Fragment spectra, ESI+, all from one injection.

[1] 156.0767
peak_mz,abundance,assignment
110.0713,999,C5H8N3+ histidine immonium
156.0766,186,C6H10N3O2+ precursor
111.0553,113,
84.9597,99,
95.0603,67,C5H7N2+ (loss of CH3NO2)
111.0747,67,
83.0604,45,C4H7N2+ (*Cc1cnc[nH]1)
-> [M+H]+, C6H9N3O2, NC(Cc1cnc[nH]1)C(=O)O, histidine [level 2] Regioisomers cannot be ruled out by MS2. Class: Organic acids and derivatives / Carboxylic acids and derivatives. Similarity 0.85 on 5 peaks. Elutes at 0.4 min.

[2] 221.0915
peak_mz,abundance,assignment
175.0869,999,C10H11N2O+ (loss of CH2O2)
120.0810,631,C8H10N+
86.0966,421,
158.0600,358,C10H8NO+ (loss of CH5NO2)
58.0656,313,C3H8N+
166.0863,313,C9H12NO2+ (loss of C2HNO)
138.0552,304,C7H8NO2+ (loss of C4H5NO)
119.0492,301,C8H7O+
221.0929,287,C11H13N2O3+ precursor
178.1223,265,
126.0551,261,C6H8NO2+ (loss of C5H5NO)
130.0653,207,C9H8N+ (loss of C2H5NO3)
133.0757,190,C8H9N2+ (loss of C3H4O3)
70.0654,176,C4H8N+
163.0412,162,
84.0452,150,C4H6NO+
176.0927,145,
157.0784,116,
177.1046,109,
132.0462,103,
137.0475,88,
144.0667,58,C6H10NO3+ (loss of C5H3N)
119.0777,55,
84.0814,52,C5H10N+
135.0458,52,
186.0783,48,
142.0813,46,
107.0861,46,C8H11+
-> Composition C11H13N2O3+; not identified further. Elutes at 1.1 min.

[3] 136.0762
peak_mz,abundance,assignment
91.0542,999,C7H7+ (loss of CH3NO)
136.0773,362,C8H10NO+ precursor
114.9711,217,
128.9509,181,
107.0505,124,
55.9352,119,
81.0707,115,C6H9+ (loss of C2HNO)
95.0612,115,
56.9656,113,
110.0613,103,
119.0508,95,
120.0456,88,C7H6NO+ (loss of CH4)
110.0724,85,
109.0659,57,C7H9O+ (loss of HCN)
95.0497,55,C6H7O+ (loss of C2H3N)
67.0548,52,C5H7+ (loss of C3H3NO)
93.0707,51,C7H9+ (loss of HNCO)
92.0581,50,
79.0548,50,C6H7+ (loss of C2H3NO)
94.0658,47,C6H8N+ (loss of C2H2O)
118.0659,46,C8H8N+ (loss of H2O)
119.0872,44,
109.0770,44,
96.0452,43,C5H6NO+ (loss of C3H4)
-> Composition C8H10NO+; not identified further. Elutes at 1.7 min.

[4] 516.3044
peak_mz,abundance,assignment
72.0810,999,C4H10N+
86.0964,843,C5H12N+
185.1650,564,C10H21N2O+
187.0714,340,C7H11N2O4+
159.0764,305,C6H11N2O3+
328.1861,295,C15H26N3O5+
213.1598,281,C11H21N2O2+
70.0654,277,C4H8N+
118.0864,156,C5H12NO2+
399.2236,133,C18H31N4O6+
286.1395,94,C12H20N3O5+
229.1179,94,C10H17N2O4+
189.1261,83,
329.1887,75,
304.1491,74,C12H22N3O6+
300.1541,74,C13H22N3O5+
84.0808,68,C5H10N+
120.0824,67,
371.2298,66,C17H31N4O5+
186.1689,64,
110.0713,64,C5H8N3+
84.0453,64,C4H6NO+
73.0845,64,
185.1297,54,C9H17N2O2+
201.1238,53,C9H17N2O3+
157.1357,52,
143.1199,50,
136.0775,49,
-> C23H42N5O8+; most likely C23H41N5O8 as [M+H]+. No structure assigned. Elutes at 2.1 min.

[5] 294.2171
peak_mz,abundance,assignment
206.1177,999,C12H16NO2+ (loss of C4H12N2)
72.0810,641,C4H10N+
294.2167,387,C16H28N3O2+ precursor
277.1905,317,C16H25N2O2+ (loss of NH3)
207.1210,163,
107.0491,146,
86.0965,139,
223.1443,92,C12H19N2O2+ (loss of C4H9N)
278.1935,61,
70.0653,53,
149.0601,45,C9H9O2+
84.0809,43,
-> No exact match. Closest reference: a known compound, NCCCCNCCCNC(=O)C=Cc1ccccc1 ([M+H]+ 276.2070), shifted by +18.0106 (+H2O). 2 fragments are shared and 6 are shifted. That gives C16H28N3O2+. Likely change: water added: a hydrated form, or a less dehydrated ion of the same compound. The scaffold is a hypothesis. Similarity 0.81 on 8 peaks. Elutes at 2.4 min.

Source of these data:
Organism or sample type: Mus musculus
MS platform: Q-Exactive
Preparation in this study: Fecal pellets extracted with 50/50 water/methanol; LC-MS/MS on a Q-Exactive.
Sample metadata: medium: high-fat diet; extract: 50/50 water/methanol; latitude and longitude as deposited: 32.84 N, 117.26 W; dose: 4 weeks; setting: In chamber; cage: 9; material: feces; treatment: intermittent hypoxia (IHH); time: collection 9; genotype: LDLR knockout
Dataset: Mouse Fecal Metabolites
